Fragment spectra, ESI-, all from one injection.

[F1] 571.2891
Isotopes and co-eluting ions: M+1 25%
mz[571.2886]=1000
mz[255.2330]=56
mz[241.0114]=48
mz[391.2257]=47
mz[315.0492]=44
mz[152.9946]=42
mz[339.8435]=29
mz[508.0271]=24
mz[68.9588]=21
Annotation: [M-H]- of LPI 16:0, C25H49O12P (rule-based lipid annotation). Branching and the place of the chain on the backbone are not determined. It comes off at 2.1 min. Collision energy 21.5.

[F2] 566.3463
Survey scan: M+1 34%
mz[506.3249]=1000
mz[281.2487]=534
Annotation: lysophosphatidylcholine; LPC 18:1; C26H52NO7P; [M+HCOO]-. Double-bond position and branching are not determined. It comes off at 2.7 min. Collision energy 21.5.

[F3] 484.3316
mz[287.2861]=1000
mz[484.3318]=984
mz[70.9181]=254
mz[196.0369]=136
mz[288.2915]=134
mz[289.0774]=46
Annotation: Unassigned. It comes off at 2.8 min. Collision energy 21.5.

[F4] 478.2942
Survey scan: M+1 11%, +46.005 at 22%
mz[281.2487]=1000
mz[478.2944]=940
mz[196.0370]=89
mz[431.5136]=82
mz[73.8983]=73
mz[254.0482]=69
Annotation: LPE 18:1, C23H46NO7P, [M-H]-; lysophosphatidylethanolamine by its class-specific fragments. It comes off at 3.0 min. Collision energy 21.5.

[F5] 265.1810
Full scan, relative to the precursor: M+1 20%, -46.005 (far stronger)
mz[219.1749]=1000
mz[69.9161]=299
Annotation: The ion is C16H25O3-. It comes off at 3.2 min. Collision energy 21.5.

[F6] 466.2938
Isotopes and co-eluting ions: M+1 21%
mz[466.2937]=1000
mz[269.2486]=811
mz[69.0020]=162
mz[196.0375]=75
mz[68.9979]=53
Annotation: lysophosphatidylethanolamine; LPE 17:0; C22H46NO7P; [M-H]-. Branching and the place of the chain on the backbone are not determined. It comes off at 3.3 min. Collision energy 21.5.

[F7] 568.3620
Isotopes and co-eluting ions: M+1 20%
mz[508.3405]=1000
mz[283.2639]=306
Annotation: Level 3: LPC 18:0 | C26H54NO7P | [M+HCOO]-. It comes off at 4.3 min. Collision energy 21.5.

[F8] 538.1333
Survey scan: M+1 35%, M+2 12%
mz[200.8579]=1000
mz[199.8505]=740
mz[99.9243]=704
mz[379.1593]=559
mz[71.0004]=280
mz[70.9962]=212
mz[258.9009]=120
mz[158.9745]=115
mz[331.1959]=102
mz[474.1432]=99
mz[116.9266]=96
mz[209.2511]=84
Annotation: No annotation. It comes off at 4.8 min. Collision energy 21.5.

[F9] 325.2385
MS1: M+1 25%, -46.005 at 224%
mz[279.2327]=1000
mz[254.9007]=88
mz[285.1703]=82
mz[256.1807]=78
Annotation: The ion is C19H33O4-. It comes off at 4.8 min. Collision energy 21.5.

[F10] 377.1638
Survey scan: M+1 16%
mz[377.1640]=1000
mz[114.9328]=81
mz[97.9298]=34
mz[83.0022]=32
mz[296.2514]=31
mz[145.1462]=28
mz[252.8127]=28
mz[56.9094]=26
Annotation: Unknown. It comes off at 5.0 min. Collision energy 21.5.

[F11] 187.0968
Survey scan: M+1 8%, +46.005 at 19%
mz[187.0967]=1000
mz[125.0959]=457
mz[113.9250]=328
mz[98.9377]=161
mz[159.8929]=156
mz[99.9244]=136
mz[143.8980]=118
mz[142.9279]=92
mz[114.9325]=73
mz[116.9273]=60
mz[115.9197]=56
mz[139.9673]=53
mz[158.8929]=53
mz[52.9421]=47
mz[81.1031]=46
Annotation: Unknown. It comes off at 5.3 min. Collision energy 21.5.

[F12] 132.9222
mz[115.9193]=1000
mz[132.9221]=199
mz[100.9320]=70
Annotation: Not annotated. It comes off at 5.3 min. Collision energy 21.5.

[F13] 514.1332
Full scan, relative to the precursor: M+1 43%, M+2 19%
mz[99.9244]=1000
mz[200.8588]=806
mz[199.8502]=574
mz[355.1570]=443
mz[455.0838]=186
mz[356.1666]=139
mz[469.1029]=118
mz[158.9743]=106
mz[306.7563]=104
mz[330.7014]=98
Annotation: Unassigned. It comes off at 6.1 min. Collision energy 21.5.

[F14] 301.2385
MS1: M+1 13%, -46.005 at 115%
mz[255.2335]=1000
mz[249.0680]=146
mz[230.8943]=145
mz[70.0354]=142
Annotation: The ion is C17H33O4-. It comes off at 6.1 min. Collision energy 21.5.

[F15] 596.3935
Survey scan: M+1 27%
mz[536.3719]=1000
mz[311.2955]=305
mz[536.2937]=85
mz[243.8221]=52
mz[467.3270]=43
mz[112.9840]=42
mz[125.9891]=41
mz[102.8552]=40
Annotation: [M+HCOO]- of LPC 20:0, C28H58NO7P (rule-based lipid annotation). The spectrum gives chain length, not branching or attachment site. It comes off at 6.4 min. Collision energy 21.5.

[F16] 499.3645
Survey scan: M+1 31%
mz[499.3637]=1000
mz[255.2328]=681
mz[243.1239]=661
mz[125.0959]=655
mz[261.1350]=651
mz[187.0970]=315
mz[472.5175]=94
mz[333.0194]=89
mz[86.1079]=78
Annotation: The ion is C28H51O7-. It comes off at 6.4 min. Collision energy 21.5.

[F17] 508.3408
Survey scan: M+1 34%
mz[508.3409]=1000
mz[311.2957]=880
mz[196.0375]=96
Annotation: Fragments are those of a lysophosphatidylethanolamine. Mass fits LPE 20:0, C25H52NO7P, as [M-H]-. It comes off at 6.6 min. Collision energy 21.5.

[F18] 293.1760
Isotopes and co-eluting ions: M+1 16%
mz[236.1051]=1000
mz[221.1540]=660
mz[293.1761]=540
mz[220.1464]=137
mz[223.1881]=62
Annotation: C17H25O4-; most likely C17H26O4 as [M-H]-. No structure assigned. It comes off at 6.8 min. Collision energy 21.5.
Candidates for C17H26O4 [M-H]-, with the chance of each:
- CC(C)(C)C1=CC(O)(CCC(=O)O)C=C(C(C)(C)C)C1=O: 0.37
- CCOC(=O)C1=CC(O)(C(C)(C)C)C(=O)C(C(C)(C)C)=C1: 0.04
- (3,5-ditert-butyl-4-hydroxyphenyl) 3-hydroxypropanoate, CC(C)(C)c1cc(OC(=O)CCO)cc(C(C)(C)C)c1O: 0.04
- none of these: 0.55

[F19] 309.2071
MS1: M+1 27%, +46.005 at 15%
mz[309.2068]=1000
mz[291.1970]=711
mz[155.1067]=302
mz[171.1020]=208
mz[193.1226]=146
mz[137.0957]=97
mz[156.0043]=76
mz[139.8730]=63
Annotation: C18H29O4-; most likely C18H30O4 as [M-H]-. No structure assigned. It comes off at 6.8 min. Collision energy 21.5.

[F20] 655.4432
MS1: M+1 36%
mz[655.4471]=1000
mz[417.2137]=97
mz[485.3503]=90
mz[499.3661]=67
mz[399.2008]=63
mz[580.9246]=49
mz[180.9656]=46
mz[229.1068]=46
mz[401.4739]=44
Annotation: Unassigned. It comes off at 7.6 min. Collision energy 21.5.

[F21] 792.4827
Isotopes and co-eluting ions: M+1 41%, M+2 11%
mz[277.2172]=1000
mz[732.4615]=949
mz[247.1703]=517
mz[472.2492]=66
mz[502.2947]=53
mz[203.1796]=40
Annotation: [M+HCOO]- of PC 16:4_18:3, C42H70NO8P (rule-based lipid annotation). Double-bond positions are not determined. It comes off at 7.7 min. Collision energy 21.5.

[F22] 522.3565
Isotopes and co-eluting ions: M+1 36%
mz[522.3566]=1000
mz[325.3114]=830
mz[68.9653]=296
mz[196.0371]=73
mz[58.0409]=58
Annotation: LPE 21:0, C26H54NO7P, [M-H]-; lysophosphatidylethanolamine by its class-specific fragments. It comes off at 7.7 min. Collision energy 21.5.

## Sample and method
Source: Solanum lycopersicum
Acquired on: Thermo Q Exactive Plus Orbitrap
Material: roots
Strain: Moneymaker
Method: C30 reversed phase, negative mode
Treatment: hypoxia (48 h waterlogging)
Extract: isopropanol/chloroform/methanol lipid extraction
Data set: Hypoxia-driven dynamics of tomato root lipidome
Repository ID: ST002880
